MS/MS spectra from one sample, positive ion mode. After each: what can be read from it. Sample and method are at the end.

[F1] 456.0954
135.0440   6% (C8H7O2+)
145.0282   7% (C9H5O2+)
163.0388   100% (C9H7O3+)
Call: Precursor ion composition C19H22NO10S+; no structure assigned.

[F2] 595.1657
71.0497   4%
85.0287   5% (C4H5O2+)
287.0546   100% (C15H11O6+)
449.1072   24% (C21H21O11+)
595.1621   4% (C27H31O15+ (precursor))
Call: Ion formula C27H31O15+; adduct and structure open. Class: Flavonoids.

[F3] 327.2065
136.1122   2%
154.1225   20% (C9H16NO+)
159.0676   4%
166.1227   8% (C10H16NO+)
174.0912   80% (C11H12NO+)
184.0758   3%
309.1955   7% (C20H25N2O+ loss of H2O)
327.2063   100% (C20H27N2O2+ (precursor))
Call: Ion formula C20H27N2O2+; adduct and structure open. Class: Indoles and derivatives.

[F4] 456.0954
135.0439   6% (C8H7O2+)
145.0283   7% (C9H5O2+)
163.0388   100% (C9H7O3+)
Call: Precursor ion composition C19H22NO10S+; no structure assigned.

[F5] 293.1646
81.0702   1% (C6H9+)
82.0655   1% (C5H8N+)
95.0732   1%
108.0808   1% (C7H10N+)
136.1120   2% (C9H14N+)
142.0650   1% (C10H8N+)
156.0442   1% (C10H6NO+)
195.0913   1% (C13H11N2+ loss of C6H10O)
293.1645   100% (C19H21N2O+ (precursor))
Call: Ion formula C19H21N2O+; adduct and structure open.

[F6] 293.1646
81.0701   1% (C6H9+)
92.0278   1%
108.0804   1% (C7H10N+)
136.1121   2% (C9H14N+)
142.0657   1% (C10H8N+)
156.0435   1% (C10H6NO+)
195.0913   1% (C13H11N2+ loss of C6H10O)
199.0876   1%
293.1643   100% (C19H21N2O+ (precursor))
Call: Ion formula C19H21N2O+; adduct and structure open.

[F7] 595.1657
85.0288   4%
287.0546   100% (C15H11O6+)
449.1072   17% (C21H21O11+)
Call: Ion formula C27H31O15+; adduct and structure open.

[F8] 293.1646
82.0654   1% (C5H8N+)
94.0653   1% (C6H8N+)
108.0805   1% (C7H10N+)
110.0962   1% (C7H12N+)
130.0654   1% (C9H8N+)
136.1120   2% (C9H14N+)
156.0439   1% (C10H6NO+)
195.0916   1% (C13H11N2+ loss of C6H10O)
199.0865   1% (C12H11N2O+ loss of C7H10)
250.1233   1% (C17H16NO+ loss of C2H5N)
265.1327   1% (C17H17N2O+ loss of C2H4)
293.1644   100% (C19H21N2O+ (precursor))
Call: Ion formula C19H21N2O+; adduct and structure open.

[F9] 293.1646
82.0655   1% (C5H8N+)
92.0290   1%
108.0809   1% (C7H10N+)
136.1121   2% (C9H14N+)
156.0444   1% (C10H6NO+)
195.0919   1% (C13H11N2+ loss of C6H10O)
293.1644   100% (C19H21N2O+ (precursor))
Call: Ion formula C19H21N2O+; adduct and structure open.

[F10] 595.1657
71.0497   4%
85.0288   5% (C4H5O2+)
287.0546   100% (C15H11O6+)
449.1069   21% (C21H21O11+)
595.1671   3% (C27H31O15+ (precursor))
Call: Ion formula C27H31O15+; adduct and structure open. Class: Flavonoids.

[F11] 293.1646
67.0548   1% (C5H7+)
81.0701   1% (C6H9+)
92.0308   1%
108.0806   1% (C7H10N+)
110.0964   1% (C7H12N+)
136.1118   1% (C9H14N+)
142.0652   1% (C10H8N+)
156.0438   1% (C10H6NO+)
195.0917   1% (C13H11N2+ loss of C6H10O)
199.0864   1% (C12H11N2O+ loss of C7H10)
250.1226   1% (C17H16NO+ loss of C2H5N)
293.1644   100% (C19H21N2O+ (precursor))
Call: Ion formula C19H21N2O+; adduct and structure open.

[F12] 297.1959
130.0650   30% (C9H8N+)
136.1120   3% (C9H14N+)
144.0807   37% (C10H10N+)
154.1224   15% (C9H16NO+)
166.1230   2% (C10H16NO+)
168.1383   1%
236.9832   4%
279.1852   3% (C19H23N2+ loss of H2O)
297.1958   100% (C19H25N2O+ (precursor))
Call: Ion C19H25N2O+, likely [M+H]+ of C19H24N2O; structure open.
Chance of each structure for C19H24N2O [M+H]+: Antirhine, C=CC(CO)C1CCN2CCc3c([nH]c4ccccc34)C2C1, p=0.19; Epiyohimbol, OC1CCC2CN3CCc4c([nH]c5ccccc45)C3CC2C1, p=0.08; Corynantheol, C=CC1CN2CCc3c([nH]c4ccccc34)C2CC1CCO, p=0.08; other, p=0.65

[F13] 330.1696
55.0549   1% (C4H7+)
56.0502   1% (C3H6N+)
82.0656   1% (C5H8N+)
83.0858   1% (C6H11+)
84.0811   1% (C5H10N+)
92.0284   1%
95.0857   1% (C7H11+)
110.0963   3% (C7H12N+)
138.1277   23% (C9H16N+)
302.1741   2% (C18H24NO3+ loss of CO)
312.1595   1%
330.1695   100% (C19H24NO4+ (precursor))
Call: Ion formula C19H24NO4+; adduct and structure open.

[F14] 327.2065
136.1122   4% (C9H14N+)
154.1225   21% (C9H16NO+)
159.0683   4%
166.1226   6% (C10H16NO+)
174.0912   89% (C11H12NO+)
309.1944   6%
327.2062   100% (C20H27N2O2+ (precursor))
Call: Ion formula C20H27N2O2+; adduct and structure open. Class: Indoles and derivatives.

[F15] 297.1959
130.0650   55% (C9H8N+)
168.1382   3% (C10H18NO+)
279.1833   2%
297.1959   100% (C19H25N2O+ (precursor))
Call: Ion C19H25N2O+, likely [M+H]+ of C19H24N2O; structure open.
Chance of each structure for C19H24N2O [M+H]+: Cinchotine, CCC1CN2CCC1CC2C(O)c1ccnc2ccccc12, p=0.28; CCC1CN(C)CC2Cc3c([nH]c4ccccc34)C(=O)CC12, p=0.04; OC12CCCCC1CN(Cc1ccnc3ccccc13)CC2, p=0.03; other, p=0.65

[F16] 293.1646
81.0702   1% (C6H9+)
82.0655   1% (C5H8N+)
92.0274   1%
108.0808   1% (C7H10N+)
136.1119   2% (C9H14N+)
142.0651   1% (C10H8N+)
156.0446   1% (C10H6NO+)
195.0913   2% (C13H11N2+ loss of C6H10O)
199.0863   1% (C12H11N2O+ loss of C7H10)
293.1644   100% (C19H21N2O+ (precursor))
Call: Ion formula C19H21N2O+; adduct and structure open.

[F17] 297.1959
130.0650   54% (C9H8N+)
144.0806   17% (C10H10N+)
154.1224   7% (C9H16NO+)
168.1384   3% (C10H18NO+)
236.9838   3%
279.1858   2% (C19H23N2+ loss of H2O)
297.1957   100% (C19H25N2O+ (precursor))
Call: Ion formula C19H25N2O+; adduct and structure open.
Chance of each structure for C19H24N2O [M+H]+: Epiyohimbol, OC1CCC2CN3CCc4c([nH]c5ccccc45)C3CC2C1, p=0.06; Corynantheol, C=CC1CN2CCc3c([nH]c4ccccc34)C2CC1CCO, p=0.04; other, p=0.90

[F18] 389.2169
85.0289   8% (C4H5O2+)
92.0274   9%
107.0859   6% (C8H11+)
121.1014   8% (C9H13+)
133.1012   100% (C10H13+)
135.1166   6% (C10H15+)
163.1483   10% (C12H19+)
173.1325   24% (C13H17+)
191.1429   41% (C13H19O+)
209.1541   11% (C13H21O2+)
227.1650   12% (C13H23O3+)
Call: Ion C19H33O8+, likely [M+H]+ of C19H32O8; structure open. Class: Prenol lipids.

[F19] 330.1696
56.0501   2% (C3H6N+)
82.0654   2% (C5H8N+)
83.0858   1% (C6H11+)
84.0810   2% (C5H10N+)
95.0856   2% (C7H11+)
110.0963   3% (C7H12N+)
138.1276   21% (C9H16N+)
302.1750   2% (C18H24NO3+ loss of CO)
330.1695   100% (C19H24NO4+ (precursor))
Call: Ion formula C19H24NO4+; adduct and structure open.

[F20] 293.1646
67.0547   1% (C5H7+)
81.0702   1% (C6H9+)
82.0654   1% (C5H8N+)
108.0806   1% (C7H10N+)
110.0966   1% (C7H12N+)
136.1122   1% (C9H14N+)
142.0651   1% (C10H8N+)
156.0444   1% (C10H6NO+)
195.0910   2% (C13H11N2+ loss of C6H10O)
199.0865   1% (C12H11N2O+ loss of C7H10)
264.1375   1% (C18H18NO+ loss of CH3N)
293.1644   100% (C19H21N2O+ (precursor))
Call: Ion formula C19H21N2O+; adduct and structure open.

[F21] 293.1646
82.0653   1% (C5H8N+)
108.0807   1% (C7H10N+)
110.0962   1% (C7H12N+)
130.0650   1% (C9H8N+)
136.1122   2% (C9H14N+)
142.0650   1% (C10H8N+)
156.0443   1% (C10H6NO+)
195.0910   2% (C13H11N2+ loss of C6H10O)
199.0866   1% (C12H11N2O+ loss of C7H10)
221.1069   1% (C15H13N2+ loss of C4H8O)
250.1221   1% (C17H16NO+ loss of C2H5N)
264.1387   1% (C18H18NO+ loss of CH3N)
265.1345   1% (C17H17N2O+ loss of C2H4)
265.1675   1%
293.1644   100% (C19H21N2O+ (precursor))
Call: Ion formula C19H21N2O+; adduct and structure open.

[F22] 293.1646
82.0655   1% (C5H8N+)
108.0806   1% (C7H10N+)
130.0650   1% (C9H8N+)
136.1118   2% (C9H14N+)
142.0649   1% (C10H8N+)
156.0445   1% (C10H6NO+)
195.0912   2% (C13H11N2+ loss of C6H10O)
199.0864   1% (C12H11N2O+ loss of C7H10)
250.1215   1%
264.1374   1% (C18H18NO+ loss of CH3N)
265.1696   1% (C18H21N2+ loss of CO)
293.1644   100% (C19H21N2O+ (precursor))
Call: Ion formula C19H21N2O+; adduct and structure open.

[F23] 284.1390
84.9601   22%
130.0652   100% (C9H8N+)
170.0601   11% (C11H8NO+)
180.9843   18%
182.9787   16%
242.9835   7%
284.1397   24% (C16H18N3O2+ (precursor))
Call: Ion formula C16H18N3O2+; adduct and structure open.
Chance of each structure for C16H17N3O2 [M+H]+: cyclo(L-Trp-L-Pro), O=C1NC(Cc2c[nH]c3ccccc23)C(=O)N2CCCC12, p=0.34; other, p=0.66

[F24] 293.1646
81.0703   1% (C6H9+)
82.0652   1% (C5H8N+)
108.0808   1% (C7H10N+)
130.0648   1% (C9H8N+)
136.1121   2% (C9H14N+)
142.0653   1% (C10H8N+)
156.0441   1% (C10H6NO+)
195.0913   1% (C13H11N2+ loss of C6H10O)
199.0862   1% (C12H11N2O+ loss of C7H10)
264.1382   1% (C18H18NO+ loss of CH3N)
293.1644   100% (C19H21N2O+ (precursor))
Call: Ion formula C19H21N2O+; adduct and structure open.

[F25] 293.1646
82.0657   1% (C5H8N+)
92.0294   1%
108.0806   1% (C7H10N+)
136.1121   2% (C9H14N+)
156.0440   1% (C10H6NO+)
195.0915   1% (C13H11N2+ loss of C6H10O)
199.0861   1% (C12H11N2O+ loss of C7H10)
293.1643   100% (C19H21N2O+ (precursor))
Call: Ion formula C19H21N2O+; adduct and structure open.

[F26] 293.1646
67.0546   1% (C5H7+)
82.0654   1% (C5H8N+)
108.0809   1% (C7H10N+)
130.0651   1% (C9H8N+)
136.1121   1% (C9H14N+)
142.0646   1% (C10H8N+)
156.0443   1% (C10H6NO+)
195.0909   1% (C13H11N2+ loss of C6H10O)
199.0858   1% (C12H11N2O+ loss of C7H10)
264.1377   1% (C18H18NO+ loss of CH3N)
293.1642   100% (C19H21N2O+ (precursor))
Call: Ion formula C19H21N2O+; adduct and structure open.

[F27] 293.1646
67.0547   1% (C5H7+)
82.0655   1% (C5H8N+)
95.0731   1%
108.0809   1% (C7H10N+)
136.1120   2% (C9H14N+)
142.0653   1% (C10H8N+)
156.0441   1% (C10H6NO+)
195.0913   1% (C13H11N2+ loss of C6H10O)
264.1381   1% (C18H18NO+ loss of CH3N)
293.1643   100% (C19H21N2O+ (precursor))
Call: Ion formula C19H21N2O+; adduct and structure open.

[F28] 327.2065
92.0302   4%
154.1223   11% (C9H16NO+)
160.0754   3% (C10H10NO+)
166.1222   4% (C10H16NO+)
174.0912   55% (C11H12NO+)
186.0919   4% (C12H12NO+)
295.1797   11% (C19H23N2O+ loss of CH4O)
309.1954   10% (C20H25N2O+ loss of H2O)
327.2061   100% (C20H27N2O2+ (precursor))
Call: Ion formula C20H27N2O2+; adduct and structure open. Class: Indoles and derivatives.

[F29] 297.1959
79.0216   3%
130.0650   35% (C9H8N+)
133.9588   3%
144.0809   17% (C10H10N+)
154.1229   6% (C9H16NO+)
192.9622   5%
195.9594   5%
236.9837   17%
279.1843   6%
297.1960   100% (C19H25N2O+ (precursor))
Call: Ion formula C19H25N2O+; adduct and structure open.
Chance of each structure for C19H24N2O [M+H]+: Epiyohimbol, OC1CCC2CN3CCc4c([nH]c5ccccc45)C3CC2C1, p=0.06; Corynantheol, C=CC1CN2CCc3c([nH]c4ccccc34)C2CC1CCO, p=0.04; other, p=0.90
